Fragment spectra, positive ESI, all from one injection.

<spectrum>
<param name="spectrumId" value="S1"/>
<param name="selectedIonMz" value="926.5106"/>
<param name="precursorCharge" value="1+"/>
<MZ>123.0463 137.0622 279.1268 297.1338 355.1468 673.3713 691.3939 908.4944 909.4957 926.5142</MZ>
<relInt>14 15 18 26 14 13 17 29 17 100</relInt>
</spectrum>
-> [M+H]+ of C47H75NO17: Nystatin, CC1C=CC=CCCC=CC=CC=CC=CC(OC2OC(C)C(O)C(N)C2O)CC2OC(O)(CC(O)C(O)CCC(O)CC(O)CC(O)CC(=O)OC(C)C(C)C1O)CC(O)C2C(=O)O, or an isomer much like it. Estimated probability 0.99. Retention time: 4.3 min.
Annotated peaks: 297.1338 = C15H21O6+; 355.1468 = C28H19+; 908.4944 = C47H74NO16+; 926.5142 = precursor
Possible structures for C47H75NO17 [M+H]+ (probability): Nystatin, CC1C=CC=CCCC=CC=CC=CC=CC(OC2OC(C)C(O)C(N)C2O)CC2OC(O)(CC(O)C(O)CCC(O)CC(O)CC(O)CC(=O)OC(C)C(C)C1O)CC(O)C2C(=O)O: 0.34; CC1C=CC=CCCC=CC=CC=CC=CC(OC2OC(C)C(O)C(N)C2O)CC(O)C(C(=O)O)C(O)CC(=O)CC(O)C(O)CCC(O)CC(O)CC(O)CC(=O)OC(C)C(C)C1O: 0.08; CC1C=CC=CCCC=CC=CC=CC=CCC(OC2OC(C)C(O)C(N)C2O)C2OC(O)(CC(O)C(O)CCC(O)CC(O)CC(O)CC(=O)OC(C)C(C)C1O)CC(O)C2C(=O)O: 0.07; CC1C=CC=CC=CC=CC=CC=CC=CC(OC2OC(C)C(O)C(N)C2O)CC2OC(O)(CC(O)CC(O)C(O)CCC(O)CC(O)CC(O)OC(C)C(C)C1O)CC(O)C2C(=O)O: 0.05; CC(O)C(C)C1OC(=O)CC(O)CC(O)CC(O)CCC(O)C(O)CC2(O)CC(O)C(C(=O)O)C(CC(OC3OC(C)C(O)C(N)C3O)C=CC=CC=CC=CCCC=CC=CC1C)O2: 0.05; not listed: 0.41

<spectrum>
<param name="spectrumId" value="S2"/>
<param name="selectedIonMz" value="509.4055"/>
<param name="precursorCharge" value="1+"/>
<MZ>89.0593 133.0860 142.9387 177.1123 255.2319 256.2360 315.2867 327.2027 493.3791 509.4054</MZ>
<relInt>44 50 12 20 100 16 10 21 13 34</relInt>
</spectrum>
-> C27H57O8+; most likely C27H56O8 as [M+H]+. No structure assigned. Class: Organooxygen compounds. Estimated probability 0.95. Retention time: 7.0 min.
Annotated peaks: 255.2319 = C16H31O2+; 327.2027 = C14H31O8+; 509.4054 = precursor
Possible structures for C27H56O8 [M+H]+ (probability): CCCCCCCCCCCCCOCCOCCOCCOCCOCCOCCOCCO: 0.20; CC(C)CCCCCCCCCCOCCOCCOCCOCCOCCOCCOCCO: 0.05; not listed: 0.75

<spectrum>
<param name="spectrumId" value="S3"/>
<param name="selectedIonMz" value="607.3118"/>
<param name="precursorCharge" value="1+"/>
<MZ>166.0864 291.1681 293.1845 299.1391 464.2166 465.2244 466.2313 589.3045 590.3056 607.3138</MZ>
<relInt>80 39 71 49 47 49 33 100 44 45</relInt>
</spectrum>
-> C33H43N4O7+; most likely C33H42N4O7 as [M+H]+. No structure assigned. Class: Tetrapyrroles and derivatives. Estimated probability 0.95. Retention time: 4.4 min.
Annotated peaks: 166.0864 = C9H12NO2+; 291.1681 = C16H23N2O3+; 293.1845 = C16H25N2O3+; 299.1391 = C17H19N2O3+; 464.2166 = C26H30N3O5+; 465.2244 = C28H33O6+; 466.2313 = C26H32N3O5+; 589.3045 = C33H41N4O6+; 607.3138 = precursor

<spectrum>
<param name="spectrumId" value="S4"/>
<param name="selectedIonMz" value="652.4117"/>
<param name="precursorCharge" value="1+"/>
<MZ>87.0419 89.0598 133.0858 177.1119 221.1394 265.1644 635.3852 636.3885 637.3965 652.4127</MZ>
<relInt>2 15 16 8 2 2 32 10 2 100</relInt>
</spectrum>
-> Formula C28H58O15, ion [M+NH4]+. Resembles HO-PEG14-OH (OCCOCCOCCOCCOCCOCCOCCOCCOCCOCCOCCOCCOCCOCCO) but not peak for peak; possibly an isomer. Retention time: 3.3 min.
Annotated peaks: 89.0598 = C4H9O2+; 635.3852 = C28H59O15+

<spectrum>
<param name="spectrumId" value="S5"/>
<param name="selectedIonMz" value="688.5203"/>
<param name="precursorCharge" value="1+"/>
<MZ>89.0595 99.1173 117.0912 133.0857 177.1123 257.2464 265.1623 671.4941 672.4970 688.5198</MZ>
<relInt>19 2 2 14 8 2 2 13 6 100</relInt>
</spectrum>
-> C34H74NO12+; most likely C34H70O12 as [M+NH4]+. No structure assigned. Class: Organooxygen compounds. Estimated probability 0.87. Retention time: 6.6 min.
Annotated peaks: 89.0595 = C4H9O2+; 99.1173 = C7H15+; 117.0912 = C6H13O2+; 257.2464 = C16H33O2+; 671.4941 = C34H71O12+; 688.5198 = precursor
Possible structures for C34H70O12 [M+NH4]+ (probability): CCCCCCCCCCCCOCCOCCOCCOCCOCCOCCOCCOCCOCCOCCOCCO: 0.48; not listed: 0.52

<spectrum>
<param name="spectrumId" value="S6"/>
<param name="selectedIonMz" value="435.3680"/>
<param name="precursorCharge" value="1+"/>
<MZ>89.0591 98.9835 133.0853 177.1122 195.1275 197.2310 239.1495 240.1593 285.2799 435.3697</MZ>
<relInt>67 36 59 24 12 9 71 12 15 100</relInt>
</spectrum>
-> C24H51O6+; most likely C24H50O6 as [M+H]+. No structure assigned. Class: Organooxygen compounds. Estimated probability 0.95. Retention time: 7.4 min.
Annotated peaks: 239.1495 = C10H23O6+; 285.2799 = C18H37O2+; 435.3697 = precursor
Possible structures for C24H50O6 [M+H]+ (probability): CCCCCCCCCCCCCCOCCOCCOCCOCCOCCO: 0.47; not listed: 0.53

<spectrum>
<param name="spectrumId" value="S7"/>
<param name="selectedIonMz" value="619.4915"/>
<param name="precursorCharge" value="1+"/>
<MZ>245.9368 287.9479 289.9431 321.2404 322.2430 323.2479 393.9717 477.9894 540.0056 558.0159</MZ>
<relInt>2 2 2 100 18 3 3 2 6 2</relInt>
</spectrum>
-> Ion formula C36H68NaO6+; adduct and structure open. Estimated probability 0.90. Retention time: 6.7 min.

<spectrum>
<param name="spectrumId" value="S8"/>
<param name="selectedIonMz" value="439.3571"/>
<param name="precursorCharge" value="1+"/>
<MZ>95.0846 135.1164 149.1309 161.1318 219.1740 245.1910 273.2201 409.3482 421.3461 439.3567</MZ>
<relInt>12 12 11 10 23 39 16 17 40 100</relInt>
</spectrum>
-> Ion formula C30H47O2+; adduct and structure open. Estimated probability 1.00. Retention time: 6.8 min.
Annotated peaks: 95.0846 = C7H11+; 135.1164 = C10H15+; 161.1318 = C12H17+; 219.1740 = C15H23O+; 245.1910 = C17H25O+; 273.2201 = C19H29O+; 409.3482 = C29H45O+; 421.3461 = C30H45O+; 439.3567 = precursor

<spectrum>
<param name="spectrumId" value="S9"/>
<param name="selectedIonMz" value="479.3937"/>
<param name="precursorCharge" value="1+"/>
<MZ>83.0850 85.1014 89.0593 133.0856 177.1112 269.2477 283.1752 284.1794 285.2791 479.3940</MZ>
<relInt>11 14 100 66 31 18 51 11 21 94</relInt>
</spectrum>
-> C26H55O7+; most likely C26H54O7 as [M+H]+. No structure assigned. Class: Organooxygen compounds. Estimated probability 0.97. Retention time: 7.3 min.
Annotated peaks: 83.0850 = C6H11+; 85.1014 = C6H13+; 283.1752 = C12H27O7+; 285.2791 = C18H37O2+; 479.3940 = precursor
Possible structures for C26H54O7 [M+H]+ (probability): 3,6,9,12,15,18-Hexaoxadotriacontan-1-ol, CCCCCCCCCCCCCCOCCOCCOCCOCCOCCOCCO: 0.47; not listed: 0.53

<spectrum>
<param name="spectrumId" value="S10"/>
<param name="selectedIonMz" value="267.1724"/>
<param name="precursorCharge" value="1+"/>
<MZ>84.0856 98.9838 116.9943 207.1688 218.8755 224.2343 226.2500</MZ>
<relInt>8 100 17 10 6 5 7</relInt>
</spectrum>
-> Ion formula C12H28O4P+; adduct and structure open. Estimated probability 0.99. Retention time: 8.8 min.
Annotated peaks: 98.9838 = H4O4P+
Possible structures for C12H27O4P [M+H]+ (probability): Tributyl phosphate, CCCCOP(=O)(OCCCC)OCCCC: 0.14; Triisobutyl phosphate, CC(C)COP(=O)(OCC(C)C)OCC(C)C: 0.08; not listed: 0.78

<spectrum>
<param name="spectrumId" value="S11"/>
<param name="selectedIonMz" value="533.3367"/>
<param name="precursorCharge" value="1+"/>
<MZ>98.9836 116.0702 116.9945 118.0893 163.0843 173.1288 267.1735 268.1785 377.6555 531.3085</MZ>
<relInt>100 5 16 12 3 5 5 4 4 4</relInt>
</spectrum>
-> Ion formula C24H55O8P2+; adduct and structure open. Estimated probability 0.94. Retention time: 5.3 min.
Annotated peaks: 98.9836 = H4O4P+; 267.1735 = C19H23O+

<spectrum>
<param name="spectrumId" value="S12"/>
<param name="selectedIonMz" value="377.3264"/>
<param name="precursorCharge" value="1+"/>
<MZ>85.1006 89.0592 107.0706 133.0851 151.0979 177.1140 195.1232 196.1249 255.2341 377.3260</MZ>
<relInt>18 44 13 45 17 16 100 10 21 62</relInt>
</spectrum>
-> C21H45O5+; most likely C21H44O5 as [M+H]+. No structure assigned. Class: Organooxygen compounds. Estimated probability 0.95. Retention time: 7.1 min.
Annotated peaks: 85.1006 = C6H13+; 107.0706 = C4H11O3+; 195.1232 = C8H19O5+; 377.3260 = precursor
Possible structures for C21H44O5 [M+H]+ (probability): 2-[2-[2-(2-tridecoxyethoxy)ethoxy]ethoxy]ethanol, CCCCCCCCCCCCCOCCOCCOCCOCCO: 0.43; 2-[2-[2-[2-(11-methyldodecoxy)ethoxy]ethoxy]ethoxy]ethanol, CC(C)CCCCCCCCCCOCCOCCOCCOCCO: 0.05; not listed: 0.52

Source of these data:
Species: Homo sapiens
Mass spectrometer: maXis impact HD
Run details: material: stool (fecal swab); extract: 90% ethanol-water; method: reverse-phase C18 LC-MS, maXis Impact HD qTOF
Dataset: American Gut Phase 1 - Metabolomics
